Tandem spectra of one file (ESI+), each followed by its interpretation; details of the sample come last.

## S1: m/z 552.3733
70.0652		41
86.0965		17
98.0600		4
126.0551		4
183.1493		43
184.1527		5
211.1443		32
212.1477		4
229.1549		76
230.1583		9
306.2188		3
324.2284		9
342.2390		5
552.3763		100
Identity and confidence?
C28H50N5O6+; most likely C28H49N5O6 as [M+H]+. No structure assigned. Class: Carboxylic acids and derivatives. Retention time: 354 s.
Candidates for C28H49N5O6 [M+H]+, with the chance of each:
  CC(C)CC(N)C(=O)N1CCCC1C(=O)NC(CC(C)C)C(=O)N1CCCC1C(=O)NC(CC(C)C)C(=O)O 0.23
  CCC(C)C(N)C(=O)N1CCCC1C(=O)NC(C(=O)N1CCCC1C(=O)NC(C(=O)O)C(C)CC)C(C)CC (in silico) 0.08
  other 0.69
Peak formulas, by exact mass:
  552.3763: C28H50N5O6+ (precursor)
  342.2390: C17H32N3O4+
  324.2284: C17H30N3O3+
  126.0551: C6H8NO2+
  98.0600: C5H8NO+
  86.0965: C5H12N+
  70.0652: C4H8N+

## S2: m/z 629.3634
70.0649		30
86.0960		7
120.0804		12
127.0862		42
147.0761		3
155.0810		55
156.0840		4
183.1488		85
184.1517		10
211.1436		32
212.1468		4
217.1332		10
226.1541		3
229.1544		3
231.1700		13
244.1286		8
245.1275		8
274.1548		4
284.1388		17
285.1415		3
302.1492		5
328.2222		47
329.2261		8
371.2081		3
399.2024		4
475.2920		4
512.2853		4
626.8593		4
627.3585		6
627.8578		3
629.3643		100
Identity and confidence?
C32H49N6O7+; most likely C32H48N6O7 as [M+H]+. No structure assigned. Class: Polypeptides. Retention time: 361 s.
Candidates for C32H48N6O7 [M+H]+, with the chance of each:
  CCC(C)C(NC(=O)C1CCCN1C(=O)C(Cc1ccccc1)NC(=O)C1CCCN1C(=O)CN)C(=O)NC(C(=O)O)C(C)C 0.44
  CC(C)CC(NC(=O)C1CCCN1C(=O)C(Cc1ccccc1)NC(=O)C1CCCN1C(=O)CN)C(=O)NC(C(=O)O)C(C)C (in silico) 0.07
  other 0.49
Peak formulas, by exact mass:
  512.2853: C27H38N5O5+ loss of C5H11NO2
  475.2920: C25H39N4O5+ loss of C7H10N2O2
  399.2024: C21H27N4O4+
  328.2222: C16H30N3O4+
  302.1492: C16H20N3O3+
  284.1388: C16H18N3O2+
  274.1548: C15H20N3O2+
  245.1275: C14H17N2O2+
  244.1286: C10H18N3O4+
  231.1700: C11H23N2O3+
  217.1332: C13H17N2O+
  155.0810: C7H11N2O2+
  127.0862: C6H11N2O+
  86.0960: C5H12N+
  70.0649: C4H8N+

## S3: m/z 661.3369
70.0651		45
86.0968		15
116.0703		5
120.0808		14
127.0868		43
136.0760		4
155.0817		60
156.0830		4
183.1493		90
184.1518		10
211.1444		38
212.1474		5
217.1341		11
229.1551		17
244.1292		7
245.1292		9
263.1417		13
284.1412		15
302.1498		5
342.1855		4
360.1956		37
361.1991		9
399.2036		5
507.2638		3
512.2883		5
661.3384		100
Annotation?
C32H49N6O7S+; most likely C32H48N6O7S as [M+H]+. No structure assigned. Class: Polypeptides. Retention time: 365 s.
Candidates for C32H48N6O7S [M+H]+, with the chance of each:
  CSCCC(NC(=O)C(CC(C)C)NC(=O)C1CCCN1C(=O)C(Cc1ccccc1)NC(=O)C1CCCN1C(=O)CN)C(=O)O (in silico) 0.16
  CCC(C)C(NC(=O)C1CCCN1C(=O)C(Cc1ccccc1)NC(=O)C1CCCN1C(=O)CN)C(=O)NC(CCSC)C(=O)O (in silico) 0.05
  other 0.79
Peak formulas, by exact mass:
  661.3384: C32H49N6O7S+ (precursor)
  245.1292: C14H17N2O2+
  244.1292: C10H18N3O4+
  217.1341: C13H17N2O+
  155.0817: C7H11N2O2+
  136.0760: C8H10NO+
  127.0868: C6H11N2O+
  116.0703: C5H10NO2+
  86.0968: C5H12N+
  70.0651: C4H8N+

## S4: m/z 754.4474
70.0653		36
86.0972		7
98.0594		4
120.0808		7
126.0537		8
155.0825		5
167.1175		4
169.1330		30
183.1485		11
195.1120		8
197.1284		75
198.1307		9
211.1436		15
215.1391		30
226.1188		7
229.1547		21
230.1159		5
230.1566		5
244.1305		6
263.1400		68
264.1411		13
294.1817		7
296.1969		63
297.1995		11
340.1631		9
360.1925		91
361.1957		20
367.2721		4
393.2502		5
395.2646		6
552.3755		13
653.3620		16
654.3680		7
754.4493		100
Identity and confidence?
C39H60N7O8+; most likely C39H59N7O8 as [M+H]+. No structure assigned. Class: Polypeptides. Retention time: 367 s.
Candidates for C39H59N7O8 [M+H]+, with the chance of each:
  CC(C)C(N)C(=O)N1CCCC1C(=O)NC(C(=O)NC(C(=O)N1CCCC1C(=O)N1CCCC1C(=O)NC(Cc1ccccc1)C(=O)O)C(C)C)C(C)C (in silico) 0.12
  other 0.88
Peak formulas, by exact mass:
  754.4493: C39H60N7O8+ (precursor)
  653.3620: C34H49N6O7+ loss of C5H11NO
  552.3755: C28H50N5O6+
  393.2502: C20H33N4O4+
  296.1969: C15H26N3O3+
  294.1817: C15H24N3O3+
  263.1400: C14H19N2O3+
  244.1305: C11H14N7+
  226.1188: C10H16N3O3+
  215.1391: C10H19N2O3+
  197.1284: C10H17N2O2+
  195.1120: C10H15N2O2+
  169.1330: C9H17N2O+
  167.1175: C9H15N2O+
  98.0594: C5H8NO+
  86.0972: C5H12N+
  70.0653: C4H8N+

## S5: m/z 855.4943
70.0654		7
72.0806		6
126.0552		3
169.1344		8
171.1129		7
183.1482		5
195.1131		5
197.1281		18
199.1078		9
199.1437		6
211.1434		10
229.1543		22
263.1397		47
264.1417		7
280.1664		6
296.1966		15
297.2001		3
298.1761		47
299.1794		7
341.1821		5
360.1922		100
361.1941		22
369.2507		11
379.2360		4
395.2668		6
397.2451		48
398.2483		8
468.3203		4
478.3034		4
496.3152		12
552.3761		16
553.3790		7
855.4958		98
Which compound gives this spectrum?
C43H67N8O10+; most likely C43H66N8O10 as [M+H]+. No structure assigned. Class: Polypeptides. Retention time: 371 s.
Candidates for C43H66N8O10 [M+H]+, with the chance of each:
  CC(C)C(NC(=O)C(NC(=O)C1CCCN1C(=O)C(N)C(C)O)C(C)C)C(=O)NC(C(=O)N1CCCC1C(=O)N1CCCC1C(=O)NC(Cc1ccccc1)C(=O)O)C(C)C 0.46
  other 0.54
Peak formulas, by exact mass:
  855.4958: C43H67N8O10+ (precursor)
  296.1966: C15H26N3O3+
  263.1397: C14H19N2O3+
  199.1437: C10H19N2O2+
  199.1078: C9H15N2O3+
  197.1281: C10H17N2O2+
  195.1131: C10H15N2O2+
  171.1129: C8H15N2O2+
  72.0806: C4H10N+
  70.0654: C4H8N+

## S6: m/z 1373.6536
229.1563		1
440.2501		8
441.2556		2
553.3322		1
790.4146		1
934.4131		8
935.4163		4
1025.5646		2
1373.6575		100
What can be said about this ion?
Unassigned. Retention time: 377 s.

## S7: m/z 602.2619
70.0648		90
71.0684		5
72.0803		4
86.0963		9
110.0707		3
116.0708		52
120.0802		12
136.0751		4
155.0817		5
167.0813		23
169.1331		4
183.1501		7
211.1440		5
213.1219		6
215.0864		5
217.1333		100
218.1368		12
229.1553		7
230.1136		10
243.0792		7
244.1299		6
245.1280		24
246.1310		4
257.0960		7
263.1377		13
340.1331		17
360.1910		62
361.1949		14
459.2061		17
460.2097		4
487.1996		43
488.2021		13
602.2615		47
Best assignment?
C29H40N5O7S+; most likely C29H39N5O7S as [M+H]+. No structure assigned. Class: Polypeptides. Retention time: 378 s.
Candidates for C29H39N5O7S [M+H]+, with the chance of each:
  CSCCC(NC(=O)C1CCC(=O)N1)C(=O)N1CCCC1C(=O)NC(Cc1ccccc1)C(=O)N1CCCC1C(=O)O (in silico) 0.17
  other 0.83
Peak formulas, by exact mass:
  602.2615: C29H40N5O7S+ (precursor)
  487.1996: C24H31N4O5S+ loss of C5H9NO2
  459.2061: C23H31N4O4S+ loss of C6H9NO3
  340.1331: C15H22N3O4S+
  245.1280: C14H17N2O2+
  244.1299: C10H18N3O4+
  230.1136: C9H16N3O4+
  217.1333: C13H17N2O+
  215.0864: C5H15N2O7+
  167.0813: C8H11N2O2+
  155.0817: C7H11N2O2+
  116.0708: C5H10NO2+
  86.0963: C5H12N+
  70.0648: C4H8N+

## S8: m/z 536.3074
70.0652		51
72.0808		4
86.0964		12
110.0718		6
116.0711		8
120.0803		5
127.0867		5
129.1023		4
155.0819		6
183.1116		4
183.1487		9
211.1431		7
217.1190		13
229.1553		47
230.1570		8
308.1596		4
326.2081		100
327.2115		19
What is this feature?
C26H42N5O7+; most likely C26H41N5O7 as [M+H]+. No structure assigned. Class: Polypeptides. Retention time: 382 s.
Candidates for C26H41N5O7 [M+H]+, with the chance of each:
  CC(C)CC(NC(=O)C1CCCN1C(=O)C1CCCN1C(=O)C(NC(=O)C1CCC(=O)N1)C(C)C)C(=O)O (in silico) 0.08
  CCC(C)C(NC(=O)C1CCCN1C(=O)C1CCCN1C(=O)C(NC(=O)C1CCC(=O)N1)C(C)C)C(=O)O (in silico) 0.05
  other 0.87
Peak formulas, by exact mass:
  326.2081: C16H28N3O4+
  217.1190: C9H17N2O4+
  155.0819: C7H11N2O2+
  127.0867: C6H11N2O+
  116.0711: C5H10NO2+
  110.0718: C5H8N3+
  86.0964: C5H12N+
  70.0652: C4H8N+

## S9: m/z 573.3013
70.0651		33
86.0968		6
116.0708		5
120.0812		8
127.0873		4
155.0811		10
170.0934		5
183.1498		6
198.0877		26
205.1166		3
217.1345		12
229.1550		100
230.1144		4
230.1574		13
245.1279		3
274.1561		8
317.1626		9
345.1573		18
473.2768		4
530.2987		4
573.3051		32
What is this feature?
C28H41N6O7+; most likely C28H40N6O7 as [M+H]+. No structure assigned. Retention time: 385 s.
Peak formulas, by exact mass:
  573.3051: C28H41N6O7+ (precursor)
  345.1573: C19H23NO5+•
  198.0877: C8H12N3O3+
  155.0811: C7H11N2O2+
  127.0873: C6H11N2O+
  116.0708: C5H10NO2+
  86.0968: C5H12N+
  70.0651: C4H8N+

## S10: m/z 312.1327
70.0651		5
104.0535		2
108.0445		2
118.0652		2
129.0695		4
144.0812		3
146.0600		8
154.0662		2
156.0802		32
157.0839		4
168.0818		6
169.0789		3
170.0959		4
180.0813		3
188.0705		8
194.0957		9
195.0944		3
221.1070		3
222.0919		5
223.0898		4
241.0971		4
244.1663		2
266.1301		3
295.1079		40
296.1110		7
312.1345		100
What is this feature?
Ion formula C17H18N3O3+; adduct and structure open. Retention time: 395 s.
Peak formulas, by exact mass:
  312.1345: C17H18N3O3+ (precursor)
  295.1079: C17H15N2O3+ loss of NH3
  241.0971: C14H13N2O2+ loss of C3H5NO
  222.0919: C15H12NO+ loss of C2H6N2O2
  221.1070: C15H13N2+ loss of C2H5NO3
  194.0957: C14H12N+ loss of C3H6N2O3
  188.0705: C11H10NO2+ loss of C6H8N2O
  180.0813: C13H10N+ loss of C4H8N2O3
  170.0959: C12H12N+ loss of C5H6N2O3
  156.0802: C11H10N+ loss of C6H8N2O3
  146.0600: C9H8NO+ loss of C8H10N2O2
  144.0812: C10H10N+ loss of C7H8N2O3
  129.0695: C10H9+ loss of C7H9N3O3
  118.0652: C8H8N+ loss of C9H10N2O3
  108.0445: C6H6NO+
  70.0651: C4H8N+

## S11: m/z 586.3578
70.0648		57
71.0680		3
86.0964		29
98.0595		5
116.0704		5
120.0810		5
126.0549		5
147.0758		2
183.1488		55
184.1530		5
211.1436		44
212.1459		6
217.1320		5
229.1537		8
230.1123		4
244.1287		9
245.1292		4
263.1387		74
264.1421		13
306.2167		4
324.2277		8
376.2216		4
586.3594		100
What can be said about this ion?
C31H48N5O6+; most likely C31H47N5O6 as [M+H]+. No structure assigned. Retention time: 399 s.
Candidates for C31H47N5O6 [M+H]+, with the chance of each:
  CC(C)CC(N)C(=O)N1CCCC1C(=O)NC(CC(C)C)C(=O)N1CCCC1C(=O)NC(Cc1ccccc1)C(=O)O 0.27
  CCC(C)C(NC(=O)C1CCCN1C(=O)C(N)CC(C)C)C(=O)N1CCCC1C(=O)NC(Cc1ccccc1)C(=O)O (in silico) 0.06
  CCC(C)C(N)C(=O)N1CCCC1C(=O)NC(CC(C)C)C(=O)N1CCCC1C(=O)NC(Cc1ccccc1)C(=O)O (in silico) 0.03
  other 0.64
Peak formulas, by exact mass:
  586.3594: C31H48N5O6+ (precursor)
  376.2216: C20H30N3O4+
  324.2277: C17H30N3O3+
  306.2167: C17H28N3O2+
  263.1387: C14H19N2O3+
  244.1287: C10H18N3O4+
  230.1123: C9H16N3O4+
  126.0549: C6H8NO2+
  116.0704: C5H10NO2+
  98.0595: C5H8NO+
  86.0964: C5H12N+
  70.0648: C4H8N+

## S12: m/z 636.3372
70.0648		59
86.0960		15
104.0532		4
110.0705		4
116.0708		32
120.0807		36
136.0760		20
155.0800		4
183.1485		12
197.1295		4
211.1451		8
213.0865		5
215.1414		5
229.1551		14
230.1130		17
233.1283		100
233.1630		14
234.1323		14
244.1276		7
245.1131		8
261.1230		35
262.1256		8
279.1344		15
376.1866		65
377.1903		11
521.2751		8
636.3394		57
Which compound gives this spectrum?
C34H46N5O7+; most likely C34H45N5O7 as [M+H]+. No structure assigned. Retention time: 401 s.
Candidates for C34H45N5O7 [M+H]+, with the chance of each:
  CCC(C)C(NC(=O)C(N)Cc1ccccc1)C(=O)N1CCCC1C(=O)NC(Cc1ccc(O)cc1)C(=O)N1CCCC1C(=O)O (in silico) 0.07
  CC(C)CC(NC(=O)C(N)Cc1ccccc1)C(=O)N1CCCC1C(=O)NC(Cc1ccc(O)cc1)C(=O)N1CCCC1C(=O)O (in silico) 0.03
  other 0.90
Peak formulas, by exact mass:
  636.3394: C34H46N5O7+ (precursor)
  521.2751: C29H37N4O5+ loss of C5H9NO2
  376.1866: C19H26N3O5+
  279.1344: C14H19N2O4+
  261.1230: C14H17N2O3+
  245.1131: C10H17N2O5+
  233.1283: C13H17N2O2+
  230.1130: C9H16N3O4+
  213.0865: C9H13N2O4+
  136.0760: C8H10NO+
  116.0708: C5H10NO2+
  110.0705: C5H8N3+
  86.0960: C5H12N+
  70.0648: C4H8N+

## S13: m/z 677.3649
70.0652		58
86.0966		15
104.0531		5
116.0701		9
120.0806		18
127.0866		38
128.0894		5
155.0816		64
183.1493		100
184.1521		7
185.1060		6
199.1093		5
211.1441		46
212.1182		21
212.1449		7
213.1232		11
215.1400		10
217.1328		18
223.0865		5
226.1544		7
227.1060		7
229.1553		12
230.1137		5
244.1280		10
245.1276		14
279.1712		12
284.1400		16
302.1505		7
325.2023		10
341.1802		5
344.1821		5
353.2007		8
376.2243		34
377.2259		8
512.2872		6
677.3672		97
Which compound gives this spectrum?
C36H49N6O7+; most likely C36H48N6O7 as [M+H]+. No structure assigned. Class: Polypeptides. Retention time: 406 s.
Candidates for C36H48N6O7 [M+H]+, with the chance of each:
  CC(C)CC(NC(=O)C1CCCN1C(=O)C(Cc1ccccc1)NC(=O)C1CCCN1C(=O)CN)C(=O)NC(Cc1ccccc1)C(=O)O (in silico) 0.11
  CCC(C)C(NC(=O)C1CCCN1C(=O)C(Cc1ccccc1)NC(=O)C1CCCN1C(=O)CN)C(=O)NC(Cc1ccccc1)C(=O)O (in silico) 0.05
  other 0.84
Peak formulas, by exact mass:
  677.3672: C36H49N6O7+ (precursor)
  512.2872: C27H38N5O5+ loss of C9H11NO2
  353.2007: C25H25N2+
  344.1821: C15H26N3O6+
  341.1802: C15H25N4O5+
  325.2023: C19H25N4O+
  302.1505: C16H20N3O3+
  284.1400: C16H18N3O2+
  279.1712: C15H23N2O3+
  245.1276: C14H17N2O2+
  244.1280: C10H18N3O4+
  230.1137: C9H16N3O4+
  227.1060: C15H15O2+
  226.1544: C11H20N3O2+
  223.0865: C14H11N2O+
  217.1328: C13H17N2O+
  213.1232: C10H17N2O3+
  212.1182: C13H14N3+
  155.0816: C7H11N2O2+
  127.0866: C6H11N2O+
  116.0701: C5H10NO2+
  86.0966: C5H12N+
  70.0652: C4H8N+

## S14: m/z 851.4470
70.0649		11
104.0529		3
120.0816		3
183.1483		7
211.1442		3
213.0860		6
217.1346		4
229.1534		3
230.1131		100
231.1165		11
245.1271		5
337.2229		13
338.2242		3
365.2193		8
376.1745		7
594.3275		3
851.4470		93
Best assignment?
No annotation. Retention time: 412 s.

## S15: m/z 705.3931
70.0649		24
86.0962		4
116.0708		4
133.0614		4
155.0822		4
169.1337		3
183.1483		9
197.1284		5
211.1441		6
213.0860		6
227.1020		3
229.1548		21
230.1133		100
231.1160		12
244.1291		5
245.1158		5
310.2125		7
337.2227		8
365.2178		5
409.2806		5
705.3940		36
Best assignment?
Not annotated. Retention time: 416 s.

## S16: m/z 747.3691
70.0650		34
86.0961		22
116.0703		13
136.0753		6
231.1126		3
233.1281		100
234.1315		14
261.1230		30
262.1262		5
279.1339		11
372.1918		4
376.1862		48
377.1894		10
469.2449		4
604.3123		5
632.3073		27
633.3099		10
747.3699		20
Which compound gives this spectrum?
C39H51N6O9+; most likely C39H50N6O9 as [M+H]+. No structure assigned. Class: Polypeptides. Retention time: 419 s.
Candidates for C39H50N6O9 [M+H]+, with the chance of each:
  CC(C)CC(NC(=O)C(Cc1ccccc1)NC(=O)C1CCC(=O)N1)C(=O)N1CCCC1C(=O)NC(Cc1ccc(O)cc1)C(=O)N1CCCC1C(=O)O (in silico) 0.16
  other 0.84
Peak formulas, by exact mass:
  747.3699: C39H51N6O9+ (precursor)
  632.3073: C34H42N5O7+ loss of C5H9NO2
  604.3123: C33H42N5O6+ loss of C6H9NO3
  376.1862: C19H26N3O5+
  372.1918: C20H26N3O4+
  261.1230: C14H17N2O3+
  233.1281: C13H17N2O2+
  136.0753: C8H10NO+
  116.0703: C5H10NO2+
  86.0961: C5H12N+
  70.0650: C4H8N+

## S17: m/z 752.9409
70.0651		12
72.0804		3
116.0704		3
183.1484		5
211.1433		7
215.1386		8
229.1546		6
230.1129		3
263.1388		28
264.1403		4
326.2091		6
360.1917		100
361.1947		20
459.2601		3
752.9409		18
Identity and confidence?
Unknown. Retention time: 423 s.

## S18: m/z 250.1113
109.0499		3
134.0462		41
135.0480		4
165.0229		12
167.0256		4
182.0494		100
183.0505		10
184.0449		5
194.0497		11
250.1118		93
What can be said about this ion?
C11H16N5S+; most likely C11H15N5S as [M+H]+. No structure assigned. Class: Imidazopyrimidines. Retention time: 429 s.
Candidates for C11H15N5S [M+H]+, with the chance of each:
  N-(3-methylbut-2-enyl)-2-methylsulfanyl-7H-purin-6-amine, CSc1nc(NCC=C(C)C)c2[nH]cnc2n1 0.34
  other 0.66
Peak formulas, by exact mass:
  250.1118: C11H16N5S+ (precursor)
  194.0497: C7H8N5S+ loss of C4H8
  182.0494: C6H8N5S+ loss of C5H8
  165.0229: C6H5N4S+ loss of C5H11N
  134.0462: C5H4N5+ loss of C6H12S

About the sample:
Source: Burkholderia
Acquired on: impact
Preparation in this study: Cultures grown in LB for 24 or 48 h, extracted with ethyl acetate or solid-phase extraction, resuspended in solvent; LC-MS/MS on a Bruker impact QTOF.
Sample metadata: extract: solid-phase extraction; strain: Burkholderia multivorans CF-2; time: 24 h; medium: LB
Title: Burkholderia trimethoprim LB
